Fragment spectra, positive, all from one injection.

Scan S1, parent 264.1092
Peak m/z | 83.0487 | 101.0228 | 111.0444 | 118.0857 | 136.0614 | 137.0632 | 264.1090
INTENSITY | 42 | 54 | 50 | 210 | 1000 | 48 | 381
ion | C5H7O+ | C4H5O3+ | C6H7O2+ | - | C5H6N5+ | - | C11H14N5O3+ precursor
Annotation?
Ion C11H14N5O3+, likely [M+H]+ of C11H13N5O3; structure open. Retention 0.2 min.
Structure candidates for C11H13N5O3 [M+H]+, most likely first: Neplanocin A, Nc1ncnc2c1ncn2C1C=C(CO)C(O)C1O 42%; Nc1ncnc2c1ncn2C1C(O)C=C(CO)C1O 3%; not listed 55%

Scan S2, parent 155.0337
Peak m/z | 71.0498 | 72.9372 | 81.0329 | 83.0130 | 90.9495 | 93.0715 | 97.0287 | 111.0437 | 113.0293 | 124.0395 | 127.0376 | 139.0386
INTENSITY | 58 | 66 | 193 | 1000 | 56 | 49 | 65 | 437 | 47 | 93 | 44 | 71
ion | C4H7O+ (C3O3 lost) | - | C5H5O+ (C2H2O3 lost) | C4H3O2+ (C3H4O2 lost) | - | - | C5H5O2+ (C2H2O2 lost) | C6H7O2+ (CO2 lost) | - | - | - | -
What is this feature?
The ion is C7H7O4+. Retention 0.7 min.

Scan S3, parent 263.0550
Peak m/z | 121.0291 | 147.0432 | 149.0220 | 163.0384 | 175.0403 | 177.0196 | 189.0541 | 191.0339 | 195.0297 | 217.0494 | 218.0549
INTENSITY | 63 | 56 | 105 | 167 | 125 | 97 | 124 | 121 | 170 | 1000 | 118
ion | C7H5O2+ | C9H7O2+ | - | C9H7O3+ | - | - | C11H9O3+ (C2H2O3 lost) | C10H7O4+ (C3H4O2 lost) | - | C12H9O4+ (CH2O2 lost) | -
Best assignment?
The ion is C13H11O6+. Retention 2.4 min.

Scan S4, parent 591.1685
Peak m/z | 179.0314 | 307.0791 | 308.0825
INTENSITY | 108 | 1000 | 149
ion | C7H8NaO4+ | C13H16NaO7+ | -
What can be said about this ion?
The ion is C26H32NaO14+. Retention 2.5 min.

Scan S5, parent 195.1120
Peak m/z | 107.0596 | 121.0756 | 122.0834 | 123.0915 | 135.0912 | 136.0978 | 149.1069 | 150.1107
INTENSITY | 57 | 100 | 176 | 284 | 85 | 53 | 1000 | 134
ion | C6H7N2+ (C4H8O2 lost) | C7H9N2+ (C3H6O2 lost) | C7H10N2+• | C7H11N2+ (C3H4O2 lost) | C8H11N2+ (C2H4O2 lost) | - | C9H13N2+ (CH2O2 lost) | -
Which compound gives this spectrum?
Ion C10H15N2O2+, likely [M+H]+ of C10H14N2O2; structure open. Retention 2.6 min.
Structure candidates for C10H14N2O2 [M+H]+, most likely first: 4-(5,6-dimethylpyrazin-2-yl)butanoic acid, Cc1ncc(CCCC(=O)O)nc1C 10%; Cc1cnc(C)c(CCCC(=O)O)n1 (in silico) 7%; Cc1cnc(CCCC(=O)O)c(C)n1 (in silico) 4%; not listed 79%

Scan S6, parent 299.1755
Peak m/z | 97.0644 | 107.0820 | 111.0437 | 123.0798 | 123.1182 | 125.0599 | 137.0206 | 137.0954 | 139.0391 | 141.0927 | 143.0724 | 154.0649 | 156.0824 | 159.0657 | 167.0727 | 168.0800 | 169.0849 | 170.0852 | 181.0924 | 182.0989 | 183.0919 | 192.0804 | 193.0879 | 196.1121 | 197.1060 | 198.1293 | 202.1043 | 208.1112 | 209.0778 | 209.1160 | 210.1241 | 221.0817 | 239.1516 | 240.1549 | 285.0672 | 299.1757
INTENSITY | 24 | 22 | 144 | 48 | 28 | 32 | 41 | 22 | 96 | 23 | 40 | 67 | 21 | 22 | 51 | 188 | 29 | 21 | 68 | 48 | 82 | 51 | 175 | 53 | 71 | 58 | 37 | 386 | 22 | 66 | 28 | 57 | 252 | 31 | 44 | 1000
ion | C6H9O+ | C3H11N2O2+ | C6H7O2+ | C8H11O+ | - | C7H9O2+ | - | C9H13O+ | - | - | C10H9N+• | C11H8N+ | - | - | C12H9N+• | C12H10N+ | - | - | - | - | C12H11N2+ | - | C14H11N+• | C14H14N+ | - | - | - | C15H14N+ (C3H9NO2 lost) | - | - | - | - | - | - | - | C18H23N2O2+ precursor
Annotation?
The ion is C18H23N2O2+. Retention 2.7 min.

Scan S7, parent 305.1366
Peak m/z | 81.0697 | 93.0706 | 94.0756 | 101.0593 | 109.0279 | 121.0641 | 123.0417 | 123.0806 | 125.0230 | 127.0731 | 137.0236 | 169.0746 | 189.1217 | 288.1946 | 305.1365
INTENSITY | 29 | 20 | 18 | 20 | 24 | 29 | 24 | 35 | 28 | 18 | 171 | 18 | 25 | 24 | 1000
ion | C6H9+ | C7H9+ | - | C5H9O2+ | C6H5O2+ | C8H9O+ | - | C8H11O+ | C6H5O3+ | C5H12NaO2+ | C7H5O3+ | - | - | - | C15H22NaO5+ precursor
What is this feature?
Ion C15H22NaO5+, likely [M+Na]+ of C15H22O5; structure open. Likely class: Prenol lipids. Retention 2.9 min.
Structure candidates for C15H22O5 [M+Na]+, most likely first: Octyl gallate, CCCCCCCCOC(=O)c1cc(O)c(O)c(O)c1 41%; not listed 59%

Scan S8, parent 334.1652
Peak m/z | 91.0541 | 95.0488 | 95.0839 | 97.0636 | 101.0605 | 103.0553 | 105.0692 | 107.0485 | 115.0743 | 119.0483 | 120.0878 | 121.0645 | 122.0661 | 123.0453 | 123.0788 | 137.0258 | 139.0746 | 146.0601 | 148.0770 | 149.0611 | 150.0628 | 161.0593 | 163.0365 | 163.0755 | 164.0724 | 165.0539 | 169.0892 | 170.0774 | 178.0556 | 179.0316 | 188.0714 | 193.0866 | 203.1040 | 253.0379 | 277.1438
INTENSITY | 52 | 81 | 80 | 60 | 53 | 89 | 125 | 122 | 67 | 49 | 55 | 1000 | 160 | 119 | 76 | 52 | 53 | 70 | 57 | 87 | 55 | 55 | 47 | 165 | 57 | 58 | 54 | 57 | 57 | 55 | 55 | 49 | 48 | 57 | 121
ion | C7H7+ | C6H7O+ | - | - | C5H9O2+ | - | C8H9+ | C7H7O+ | C6H11O2+ | C8H7O+ | - | C8H9O+ | - | - | - | - | C8H11O2+ | C9H8NO+ | - | - | - | C10H9O2+ | - | C10H11O2+ | - | C9H9O3+ | - | - | - | - | C11H10NO2+ | C11H13O3+ | - | - | C16H21O4+ (C2H3NO lost)
Which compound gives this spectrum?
The ion is C18H24NO5+. Retention 3.0 min.

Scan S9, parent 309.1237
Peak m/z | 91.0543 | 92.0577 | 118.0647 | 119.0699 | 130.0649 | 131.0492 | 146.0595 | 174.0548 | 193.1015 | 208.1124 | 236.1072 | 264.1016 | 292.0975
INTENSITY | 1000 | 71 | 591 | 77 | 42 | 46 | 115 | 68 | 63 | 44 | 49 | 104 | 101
ion | C7H7+ | - | C8H8N+ | - | C9H8N+ | C9H7O+ | C9H8NO+ | C10H8NO2+ | C15H13+ | C15H14N+ | C16H14NO+ (C2H3NO2 lost) | C17H14NO2+ (CH3NO lost) | C18H14NO3+ (NH3 lost)
Identity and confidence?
Ion C18H17N2O3+, likely [M+H]+ of C18H16N2O3; structure open. Retention 3.5 min.

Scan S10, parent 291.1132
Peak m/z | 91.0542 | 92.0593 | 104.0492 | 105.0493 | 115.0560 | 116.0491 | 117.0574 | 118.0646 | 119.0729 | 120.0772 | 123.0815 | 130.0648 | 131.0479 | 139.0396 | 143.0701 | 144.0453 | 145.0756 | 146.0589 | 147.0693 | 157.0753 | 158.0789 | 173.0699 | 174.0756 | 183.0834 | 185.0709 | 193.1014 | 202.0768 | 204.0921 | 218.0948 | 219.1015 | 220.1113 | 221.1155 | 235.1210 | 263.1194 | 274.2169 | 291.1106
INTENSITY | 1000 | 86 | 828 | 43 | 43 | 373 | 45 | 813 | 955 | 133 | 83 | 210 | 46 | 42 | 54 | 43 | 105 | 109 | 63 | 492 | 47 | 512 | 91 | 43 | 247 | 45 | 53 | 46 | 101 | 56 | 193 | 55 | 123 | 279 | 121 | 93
ion | C7H7+ | - | C7H6N+ | - | - | C8H6N+ | - | C8H8N+ | C8H9N+• | - | - | C9H8N+ | - | - | - | - | C9H9N2+ | C9H8NO+ | - | C10H9N2+ | - | C10H9N2O+ | - | - | C11H9N2O+ | C15H13+ (C3H2N2O2 lost) | - | - | - | - | C16H14N+ (C2HNO2 lost) | - | - | - | - | C18H15N2O2+ precursor
What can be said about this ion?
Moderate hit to Piperafizine B, O=c1[nH]c(=Cc2ccccc2)c(=O)[nH]c1=Cc1ccccc1; C18H14N2O2 as [M+H]+. The formula is firmer than the structure. Retention 3.5 min.

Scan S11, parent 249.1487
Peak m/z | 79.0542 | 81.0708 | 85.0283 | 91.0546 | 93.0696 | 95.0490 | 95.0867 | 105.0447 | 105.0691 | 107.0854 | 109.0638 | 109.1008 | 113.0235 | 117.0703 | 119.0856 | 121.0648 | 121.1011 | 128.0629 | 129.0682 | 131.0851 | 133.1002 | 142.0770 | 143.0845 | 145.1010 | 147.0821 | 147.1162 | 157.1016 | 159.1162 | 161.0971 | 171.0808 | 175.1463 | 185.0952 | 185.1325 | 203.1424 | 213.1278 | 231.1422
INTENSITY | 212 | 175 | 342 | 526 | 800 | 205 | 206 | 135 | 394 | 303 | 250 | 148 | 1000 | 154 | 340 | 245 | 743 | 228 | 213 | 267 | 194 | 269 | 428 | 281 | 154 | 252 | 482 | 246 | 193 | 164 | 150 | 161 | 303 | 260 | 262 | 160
ion | C6H7+ | C6H9+ | C4H5O2+ | C7H7+ | C7H9+ | C6H7O+ | - | - | C8H9+ | C8H11+ | C7H9O+ | C8H13+ | C5H5O3+ | C9H9+ | C9H11+ | C8H9O+ | C9H13+ | C10H8+• | - | C10H11+ | C10H13+ | C11H10+• | C11H11+ | C11H13+ | - | C11H15+ | C12H13+ (C3H8O3 lost) | C12H15+ (C3H6O3 lost) | - | C12H11O+ (C3H10O2 lost) | - | C13H13O+ (C2H8O2 lost) | C14H17+ (CH2O2 + H2O lost) | C14H19O+ (CH2O2 lost) | C15H17O+ (2 H2O lost) | -
Annotation?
The ion is C15H21O3+. Retention 3.6 min.

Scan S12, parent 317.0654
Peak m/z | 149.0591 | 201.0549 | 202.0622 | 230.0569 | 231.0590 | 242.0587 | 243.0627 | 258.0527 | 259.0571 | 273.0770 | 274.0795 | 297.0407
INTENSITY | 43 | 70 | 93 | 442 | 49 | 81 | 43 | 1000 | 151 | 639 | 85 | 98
ion | C9H9O2+ | C12H9O3+ | - | C13H10O4+• | - | - | - | C14H10O5+• | - | - | - | -
Identity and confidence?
The ion is C16H13O7+. Another ion of the same compound would help confirm this. Retention 3.6 min.

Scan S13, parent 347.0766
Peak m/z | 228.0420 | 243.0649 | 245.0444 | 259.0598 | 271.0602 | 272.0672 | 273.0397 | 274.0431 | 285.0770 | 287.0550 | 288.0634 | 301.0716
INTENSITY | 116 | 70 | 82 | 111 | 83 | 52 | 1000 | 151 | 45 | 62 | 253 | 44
ion | C13H8O4+• | C14H11O4+ | C13H9O5+ | C14H11O5+ (C3H4O3 lost) | C15H11O5+ (C2H4O3 lost) | - | C14H9O6+ (C3H6O2 lost) | - | - | C15H11O6+ (C2H4O2 lost) | C15H12O6+• | -
What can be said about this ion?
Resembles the [M+H]+ spectrum of Trypacidin (COC(=O)C1=CC(=O)C=C(OC)C12Oc1cc(C)cc(OC)c1C2=O, m/z 345.0969); the precursor differs by +O -CH2. Likely C17H14O8, observed as [M+H]+. The link is tentative. Retention 3.6 min.

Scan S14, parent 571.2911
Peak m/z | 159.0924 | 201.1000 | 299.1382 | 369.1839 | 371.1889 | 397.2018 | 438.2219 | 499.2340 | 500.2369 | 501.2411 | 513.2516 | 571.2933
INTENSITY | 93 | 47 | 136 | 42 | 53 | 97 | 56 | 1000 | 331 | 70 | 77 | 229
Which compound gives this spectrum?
No confident match or formula. Retention 3.6 min.

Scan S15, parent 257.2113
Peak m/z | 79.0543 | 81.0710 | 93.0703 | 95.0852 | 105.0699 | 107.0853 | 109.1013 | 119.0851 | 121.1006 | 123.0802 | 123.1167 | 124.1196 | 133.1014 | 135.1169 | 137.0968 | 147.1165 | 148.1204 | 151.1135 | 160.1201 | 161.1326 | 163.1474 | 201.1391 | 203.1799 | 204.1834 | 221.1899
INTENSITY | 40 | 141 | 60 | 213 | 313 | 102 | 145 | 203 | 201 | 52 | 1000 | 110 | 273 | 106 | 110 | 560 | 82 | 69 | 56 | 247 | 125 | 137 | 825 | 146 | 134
ion | C6H7+ | - | C7H9+ | C7H11+ | C8H9+ | C8H11+ | C8H13+ | C9H11+ | C9H13+ | C8H11O+ | C9H15+ | - | C10H13+ | C10H15+ | C9H13O+ | - | - | - | - | C12H17+ (C3H12O3 lost) | C12H19+ (C3H10O3 lost) | - | C15H23+ (3 H2O lost) | - | C15H25O+ (2 H2O lost)
Best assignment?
Ion C15H29O3+, likely [M+H]+ of C15H28O3; structure open. Retention 3.7 min.
Structure candidates for C15H28O3 [M+H]+, most likely first: 1beta,4beta,7alpha-trihydroxyeudesmane, CC(C)C1(O)CCC2(C)C(O)CCC(C)(O)C2C1 8%; Mucrolidin, CC(C)C1CCC2(C)C(O)CCC(C)(O)C2C1O 3%; not listed 89%

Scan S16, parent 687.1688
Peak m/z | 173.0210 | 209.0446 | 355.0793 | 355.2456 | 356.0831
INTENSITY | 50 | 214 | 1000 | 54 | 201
ion | C8H6NaO3+ | C10H9O5+ | C17H16NaO7+ | - | -
What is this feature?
The ion is C34H32NaO14+. Likely class: Benzene and substituted derivatives. Retention 3.8 min.

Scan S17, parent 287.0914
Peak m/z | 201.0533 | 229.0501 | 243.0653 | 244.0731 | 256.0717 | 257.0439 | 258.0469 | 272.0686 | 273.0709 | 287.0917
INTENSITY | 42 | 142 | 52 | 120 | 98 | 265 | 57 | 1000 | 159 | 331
ion | - | C13H9O4+ (C3H6O lost) | C14H11O4+ (C2H4O lost) | C14H12O4+• | - | C14H9O5+ (C2H6 lost) | - | C15H12O5+• | - | -
Identity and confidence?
Ion C16H15O5+, likely [M+H]+ of C16H14O5; structure open. Retention 4.0 min.

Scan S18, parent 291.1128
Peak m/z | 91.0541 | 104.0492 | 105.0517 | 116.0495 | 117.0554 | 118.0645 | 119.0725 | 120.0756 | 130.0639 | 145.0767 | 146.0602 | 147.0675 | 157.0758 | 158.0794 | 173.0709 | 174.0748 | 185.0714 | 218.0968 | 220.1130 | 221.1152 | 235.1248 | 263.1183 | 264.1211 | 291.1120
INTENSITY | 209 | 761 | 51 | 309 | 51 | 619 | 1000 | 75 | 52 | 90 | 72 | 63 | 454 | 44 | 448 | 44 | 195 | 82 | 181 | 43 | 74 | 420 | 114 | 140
ion | C7H7+ benzyl/tropylium | C7H6N+ | - | C8H6N+ | - | C8H8N+ | C8H9N+• | - | - | C9H9N2+ | C9H8NO+ | - | C10H9N2+ | - | C10H9N2O+ | - | C11H9N2O+ | C16H12N+ (C2H3NO2 lost) | - | - | - | C17H15N2O+ (CO lost) | - | C18H15N2O2+ precursor
Identity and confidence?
Piperafizine B, C18H14N2O2, [M+H]+, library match (level 2). SMILES O=c1[nH]c(=Cc2ccccc2)c(=O)[nH]c1=Cc1ccccc1. Retention 4.2 min.

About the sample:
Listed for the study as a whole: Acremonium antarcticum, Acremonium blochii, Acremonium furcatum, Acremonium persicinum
Instrument: impact HD
Preparation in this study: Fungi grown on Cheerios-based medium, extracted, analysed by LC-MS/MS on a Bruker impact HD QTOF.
Medium: Cheerios-based medium
Method: LC-MS/MS, Bruker impact HD
Dataset: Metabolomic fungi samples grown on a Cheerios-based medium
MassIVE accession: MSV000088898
